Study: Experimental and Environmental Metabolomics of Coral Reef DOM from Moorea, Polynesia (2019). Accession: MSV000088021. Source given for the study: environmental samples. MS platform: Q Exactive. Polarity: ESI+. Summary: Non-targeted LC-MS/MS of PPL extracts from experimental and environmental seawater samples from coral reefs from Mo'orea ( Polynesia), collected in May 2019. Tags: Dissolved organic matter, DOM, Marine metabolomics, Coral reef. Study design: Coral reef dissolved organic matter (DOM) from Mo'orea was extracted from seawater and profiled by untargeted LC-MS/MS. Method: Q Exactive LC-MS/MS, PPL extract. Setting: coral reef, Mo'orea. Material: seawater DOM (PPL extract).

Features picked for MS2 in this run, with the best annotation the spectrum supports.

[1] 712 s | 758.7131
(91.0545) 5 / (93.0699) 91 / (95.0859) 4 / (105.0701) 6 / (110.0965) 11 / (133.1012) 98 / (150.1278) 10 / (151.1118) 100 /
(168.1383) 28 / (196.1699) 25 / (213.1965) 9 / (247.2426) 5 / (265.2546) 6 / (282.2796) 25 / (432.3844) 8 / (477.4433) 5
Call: Precursor ion composition C48H92N3O3+; no structure assigned.
Peaks: 432.3844 C28H50NO2+; 282.2796 C18H36NO+; 247.2426 C18H31+; 213.1965 C12H25N2O+; 196.1699 C12H22NO+; 168.1383 C10H18NO+; 151.1118 C10H15O+; 150.1278 C10H16N+; 133.1012 C10H13+; 110.0965 C7H12N+; 105.0701 C8H9+; 95.0859 C7H11+; 93.0699 C7H9+; 91.0545 C7H7+

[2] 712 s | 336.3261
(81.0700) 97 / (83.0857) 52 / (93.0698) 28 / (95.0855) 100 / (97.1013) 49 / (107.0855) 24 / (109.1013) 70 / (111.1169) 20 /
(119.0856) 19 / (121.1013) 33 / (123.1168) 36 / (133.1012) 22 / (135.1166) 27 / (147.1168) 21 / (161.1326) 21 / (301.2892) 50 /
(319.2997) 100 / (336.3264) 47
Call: The ion is C22H42NO+.
Peaks: 336.3264 C22H42NO+ (precursor); 319.2997 C22H39O+ loss of NH3; 301.2892 C22H37+ loss of H2O + NH3; 161.1326 C12H17+ loss of C10H25NO; 147.1168 C11H15+ loss of C11H27NO; 135.1166 C10H15+; 133.1012 C10H13+; 123.1168 C9H15+; 121.1013 C9H13+; 119.0856 C9H11+; 111.1169 C8H15+; 109.1013 C8H13+; 107.0855 C8H11+; 97.1013 C7H13+; 95.0855 C7H11+; 93.0698 C7H9+; 83.0857 C6H11+; 81.0700 C6H9+

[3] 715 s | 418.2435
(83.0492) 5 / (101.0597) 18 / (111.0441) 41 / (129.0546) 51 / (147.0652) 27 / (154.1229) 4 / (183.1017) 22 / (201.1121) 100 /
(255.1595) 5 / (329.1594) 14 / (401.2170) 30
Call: Tentative: (AA-BD)2 cylic (C20H32O8, [M+NH4]+), O=C1CCCCC(=O)OCCCCOC(=O)CCCCC(=O)OCCCCO1, or a close isomer.
Peaks: 401.2170 C20H33O8+ loss of NH3; 255.1595 C14H23O4+ loss of C6H13NO4; 201.1121 C10H17O4+; 183.1017 C10H15O3+; 147.0652 C6H11O4+; 129.0546 C6H9O3+; 111.0441 C6H7O2+; 101.0597 C5H9O2+; 83.0492 C5H7O+

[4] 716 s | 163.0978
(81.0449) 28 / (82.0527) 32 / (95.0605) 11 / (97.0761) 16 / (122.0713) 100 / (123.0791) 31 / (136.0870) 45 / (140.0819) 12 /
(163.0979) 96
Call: The ion is C8H11N4+.
Peaks: 163.0979 C8H11N4+ (precursor); 136.0870 C7H10N3+ loss of HCN; 123.0791 C6H9N3+•; 122.0713 C6H8N3+ loss of C2H3N; 97.0761 C5H9N2+ loss of C3H2N2; 95.0605 C5H7N2+ loss of C3H4N2; 81.0449 C4H5N2+ loss of C4H6N2

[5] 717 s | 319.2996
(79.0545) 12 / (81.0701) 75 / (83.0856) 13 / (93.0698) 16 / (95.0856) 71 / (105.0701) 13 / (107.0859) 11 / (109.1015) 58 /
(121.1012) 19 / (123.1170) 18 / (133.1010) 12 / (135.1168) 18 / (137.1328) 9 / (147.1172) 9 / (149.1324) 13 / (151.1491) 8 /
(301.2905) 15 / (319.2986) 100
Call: The ion is C22H39O+. Class: Fatty Acyls.
Peaks: 319.2986 C22H39O+ (precursor); 151.1491 C11H19+ loss of C11H20O; 149.1324 C11H17+ loss of C11H22O; 147.1172 C11H15+ loss of C11H24O; 137.1328 C10H17+ loss of C12H22O; 135.1168 C10H15+ loss of C12H24O; 133.1010 C10H13+ loss of C12H26O; 123.1170 C9H15+ loss of C13H24O; 121.1012 C9H13+ loss of C13H26O; 109.1015 C8H13+; 107.0859 C8H11+; 105.0701 C8H9+; 95.0856 C7H11+; 93.0698 C7H9+; 83.0856 C6H11+; 81.0701 C6H9+; 79.0545 C6H7+

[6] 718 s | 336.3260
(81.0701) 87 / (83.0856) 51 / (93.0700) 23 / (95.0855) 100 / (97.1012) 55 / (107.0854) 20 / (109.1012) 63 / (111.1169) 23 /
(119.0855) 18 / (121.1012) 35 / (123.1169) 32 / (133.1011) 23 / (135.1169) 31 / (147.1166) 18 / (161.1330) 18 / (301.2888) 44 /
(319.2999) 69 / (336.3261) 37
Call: The ion is C22H42NO+.
Peaks: 336.3261 C22H42NO+ (precursor); 319.2999 C22H39O+ loss of NH3; 301.2888 C22H37+ loss of H2O + NH3; 161.1330 C12H17+ loss of C10H25NO; 147.1166 C11H15+ loss of C11H27NO; 135.1169 C10H15+; 133.1011 C10H13+; 123.1169 C9H15+; 121.1012 C9H13+; 119.0855 C9H11+; 111.1169 C8H15+; 109.1012 C8H13+; 107.0854 C8H11+; 97.1012 C7H13+; 95.0855 C7H11+; 93.0700 C7H9+; 83.0856 C6H11+; 81.0701 C6H9+

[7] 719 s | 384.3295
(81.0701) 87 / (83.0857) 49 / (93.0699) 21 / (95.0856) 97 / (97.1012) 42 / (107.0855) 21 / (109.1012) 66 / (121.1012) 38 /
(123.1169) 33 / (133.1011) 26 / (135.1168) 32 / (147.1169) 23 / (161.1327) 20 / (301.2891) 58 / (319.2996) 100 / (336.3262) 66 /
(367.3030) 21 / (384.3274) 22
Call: Likely formula C23H45NOS ([M+H]+, ion C23H46NOS+).
Peaks: 384.3274 C23H46NOS+ (precursor); 367.3030 C23H43OS+ loss of NH3; 336.3262 C22H42NO+ loss of CH4S; 319.2996 C22H39O+ loss of CH7NS; 301.2891 C22H37+ loss of CH9NOS; 161.1327 C12H17+; 147.1169 C11H15+; 135.1168 C10H15+; 133.1011 C10H13+; 123.1169 C9H15+; 121.1012 C9H13+; 109.1012 C8H13+; 107.0855 C8H11+; 97.1012 C7H13+; 95.0856 C7H11+; 93.0699 C7H9+; 83.0857 C6H11+; 81.0701 C6H9+

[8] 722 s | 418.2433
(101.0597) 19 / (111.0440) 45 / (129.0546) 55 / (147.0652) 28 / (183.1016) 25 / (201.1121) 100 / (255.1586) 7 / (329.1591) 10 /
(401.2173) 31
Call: The ion is C20H36NO8+.
Peaks: 401.2173 C20H33O8+ loss of NH3; 329.1591 C16H25O7+ loss of C4H11NO; 255.1586 C14H23O4+ loss of C6H13NO4; 201.1121 C10H17O4+; 183.1016 C10H15O3+; 147.0652 C6H11O4+; 129.0546 C6H9O3+; 111.0440 C6H7O2+; 101.0597 C5H9O2+

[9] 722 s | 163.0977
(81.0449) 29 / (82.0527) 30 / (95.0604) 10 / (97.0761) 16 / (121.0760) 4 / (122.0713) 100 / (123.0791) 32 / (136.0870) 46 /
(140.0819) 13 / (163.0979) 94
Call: The ion is C8H11N4+.
Peaks: 163.0979 C8H11N4+ (precursor); 136.0870 C7H10N3+ loss of HCN; 123.0791 C6H9N3+•; 122.0713 C6H8N3+ loss of C2H3N; 121.0760 C7H9N2+ loss of CH2N2; 97.0761 C5H9N2+ loss of C3H2N2; 95.0604 C5H7N2+ loss of C3H4N2; 81.0449 C4H5N2+ loss of C4H6N2

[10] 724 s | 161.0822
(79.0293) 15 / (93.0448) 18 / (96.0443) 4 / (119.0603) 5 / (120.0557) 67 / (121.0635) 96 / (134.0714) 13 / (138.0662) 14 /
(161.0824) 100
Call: The ion is C8H9N4+.
Peaks: 161.0824 C8H9N4+ (precursor); 134.0714 C7H8N3+ loss of HCN; 121.0635 C6H7N3+•; 120.0557 C6H6N3+ loss of C2H3N; 119.0603 C7H7N2+ loss of CH2N2; 93.0448 C5H5N2+ loss of C3H4N2; 79.0293 C4H3N2+ loss of C4H6N2

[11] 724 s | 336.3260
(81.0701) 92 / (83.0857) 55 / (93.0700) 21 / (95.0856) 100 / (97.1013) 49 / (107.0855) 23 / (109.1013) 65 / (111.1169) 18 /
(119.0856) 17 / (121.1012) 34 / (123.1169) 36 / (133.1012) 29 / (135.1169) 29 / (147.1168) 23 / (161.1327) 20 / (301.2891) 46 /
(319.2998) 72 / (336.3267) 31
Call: Likely formula C22H41NO ([M+H]+, ion C22H42NO+).
Peaks: 336.3267 C22H42NO+ (precursor); 319.2998 C22H39O+ loss of NH3; 301.2891 C22H37+ loss of H2O + NH3; 161.1327 C12H17+ loss of C10H25NO; 147.1168 C11H15+ loss of C11H27NO; 135.1169 C10H15+; 133.1012 C10H13+; 123.1169 C9H15+; 121.1012 C9H13+; 119.0856 C9H11+; 111.1169 C8H15+; 109.1013 C8H13+; 107.0855 C8H11+; 97.1013 C7H13+; 95.0856 C7H11+; 93.0700 C7H9+; 83.0857 C6H11+; 81.0701 C6H9+

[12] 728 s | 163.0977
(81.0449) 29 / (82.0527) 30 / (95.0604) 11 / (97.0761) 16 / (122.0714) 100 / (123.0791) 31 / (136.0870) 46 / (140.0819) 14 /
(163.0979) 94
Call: The ion is C8H11N4+.
Peaks: 163.0979 C8H11N4+ (precursor); 136.0870 C7H10N3+ loss of HCN; 123.0791 C6H9N3+•; 122.0714 C6H8N3+ loss of C2H3N; 97.0761 C5H9N2+ loss of C3H2N2; 95.0604 C5H7N2+ loss of C3H4N2; 81.0449 C4H5N2+ loss of C4H6N2

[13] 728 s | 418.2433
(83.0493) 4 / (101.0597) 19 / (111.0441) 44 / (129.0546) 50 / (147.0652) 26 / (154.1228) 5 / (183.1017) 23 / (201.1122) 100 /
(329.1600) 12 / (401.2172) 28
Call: Tentative: (AA-BD)2 cylic (C20H32O8, [M+NH4]+), O=C1CCCCC(=O)OCCCCOC(=O)CCCCC(=O)OCCCCO1, or a close isomer.
Peaks: 401.2172 C20H33O8+ loss of NH3; 201.1122 C10H17O4+; 183.1017 C10H15O3+; 147.0652 C6H11O4+; 129.0546 C6H9O3+; 111.0441 C6H7O2+; 101.0597 C5H9O2+; 83.0493 C5H7O+

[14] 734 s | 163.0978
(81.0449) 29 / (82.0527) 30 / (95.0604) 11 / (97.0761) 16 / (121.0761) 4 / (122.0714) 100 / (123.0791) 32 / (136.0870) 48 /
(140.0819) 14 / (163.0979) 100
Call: The ion is C8H11N4+.
Peaks: 163.0979 C8H11N4+ (precursor); 136.0870 C7H10N3+ loss of HCN; 123.0791 C6H9N3+•; 122.0714 C6H8N3+ loss of C2H3N; 121.0761 C7H9N2+ loss of CH2N2; 97.0761 C5H9N2+ loss of C3H2N2; 95.0604 C5H7N2+ loss of C3H4N2; 81.0449 C4H5N2+ loss of C4H6N2

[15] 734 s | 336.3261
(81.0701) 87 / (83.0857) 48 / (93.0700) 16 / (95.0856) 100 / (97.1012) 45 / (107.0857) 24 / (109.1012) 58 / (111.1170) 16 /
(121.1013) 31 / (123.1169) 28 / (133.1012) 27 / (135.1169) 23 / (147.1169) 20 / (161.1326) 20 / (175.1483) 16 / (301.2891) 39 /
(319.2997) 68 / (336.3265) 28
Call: Likely formula C22H41NO ([M+H]+, ion C22H42NO+).
Peaks: 336.3265 C22H42NO+ (precursor); 319.2997 C22H39O+ loss of NH3; 301.2891 C22H37+ loss of H2O + NH3; 175.1483 C13H19+ loss of C9H23NO; 161.1326 C12H17+ loss of C10H25NO; 147.1169 C11H15+ loss of C11H27NO; 135.1169 C10H15+; 133.1012 C10H13+; 123.1169 C9H15+; 121.1013 C9H13+; 111.1170 C8H15+; 109.1012 C8H13+; 107.0857 C8H11+; 97.1012 C7H13+; 95.0856 C7H11+; 93.0700 C7H9+; 83.0857 C6H11+; 81.0701 C6H9+

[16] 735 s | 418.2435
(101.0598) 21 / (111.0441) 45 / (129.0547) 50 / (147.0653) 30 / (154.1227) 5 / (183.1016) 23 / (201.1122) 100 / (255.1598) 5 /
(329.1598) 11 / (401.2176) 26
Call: The ion is C20H36NO8+.
Peaks: 401.2176 C20H33O8+ loss of NH3; 329.1598 C16H25O7+ loss of C4H11NO; 255.1598 C14H23O4+ loss of C6H13NO4; 201.1122 C10H17O4+; 183.1016 C10H15O3+; 154.1227 C9H16NO+; 147.0653 C6H11O4+; 129.0547 C6H9O3+; 111.0441 C6H7O2+; 101.0598 C5H9O2+

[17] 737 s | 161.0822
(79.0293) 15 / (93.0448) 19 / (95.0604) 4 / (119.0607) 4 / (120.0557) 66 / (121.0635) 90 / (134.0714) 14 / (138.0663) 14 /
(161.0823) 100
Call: The ion is C8H9N4+.
Peaks: 161.0823 C8H9N4+ (precursor); 134.0714 C7H8N3+ loss of HCN; 121.0635 C6H7N3+•; 120.0557 C6H6N3+ loss of C2H3N; 119.0607 C7H7N2+ loss of CH2N2; 95.0604 C5H7N2+ loss of C3H2N2; 93.0448 C5H5N2+ loss of C3H4N2; 79.0293 C4H3N2+ loss of C4H6N2

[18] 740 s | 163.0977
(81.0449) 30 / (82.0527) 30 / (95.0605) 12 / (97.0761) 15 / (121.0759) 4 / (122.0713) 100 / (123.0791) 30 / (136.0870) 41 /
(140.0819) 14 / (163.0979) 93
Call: The ion is C8H11N4+.
Peaks: 163.0979 C8H11N4+ (precursor); 136.0870 C7H10N3+ loss of HCN; 123.0791 C6H9N3+•; 122.0713 C6H8N3+ loss of C2H3N; 121.0759 C7H9N2+ loss of CH2N2; 97.0761 C5H9N2+ loss of C3H2N2; 95.0605 C5H7N2+ loss of C3H4N2; 81.0449 C4H5N2+ loss of C4H6N2

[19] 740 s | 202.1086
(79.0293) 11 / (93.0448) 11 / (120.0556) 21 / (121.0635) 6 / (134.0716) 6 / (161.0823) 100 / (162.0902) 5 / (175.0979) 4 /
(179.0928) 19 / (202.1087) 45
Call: The ion is C10H12N5+.
Peaks: 202.1087 C10H12N5+ (precursor); 175.0979 C9H11N4+ loss of HCN; 161.0823 C8H9N4+ loss of C2H3N; 134.0716 C7H8N3+ loss of C3H4N2; 120.0556 C6H6N3+ loss of C4H6N2; 93.0448 C5H5N2+ loss of C5H7N3; 79.0293 C4H3N2+ loss of C6H9N3

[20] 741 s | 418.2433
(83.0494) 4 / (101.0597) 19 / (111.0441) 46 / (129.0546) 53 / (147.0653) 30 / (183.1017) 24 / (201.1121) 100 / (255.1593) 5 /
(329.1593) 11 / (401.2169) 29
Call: Formula C20H32O8, ion [M+NH4]+. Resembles (AA-BD)2 cylic (C1CCC(=O)OCCCCOC(=O)CCCCC(=O)OCCCCOC(=O)C1) but not peak for peak; possibly an isomer.
Peaks: 401.2169 C20H33O8+ loss of NH3; 255.1593 C14H23O4+ loss of C6H13NO4; 201.1121 C10H17O4+; 183.1017 C10H15O3+; 147.0653 C6H11O4+; 129.0546 C6H9O3+; 111.0441 C6H7O2+; 101.0597 C5H9O2+; 83.0494 C5H7O+
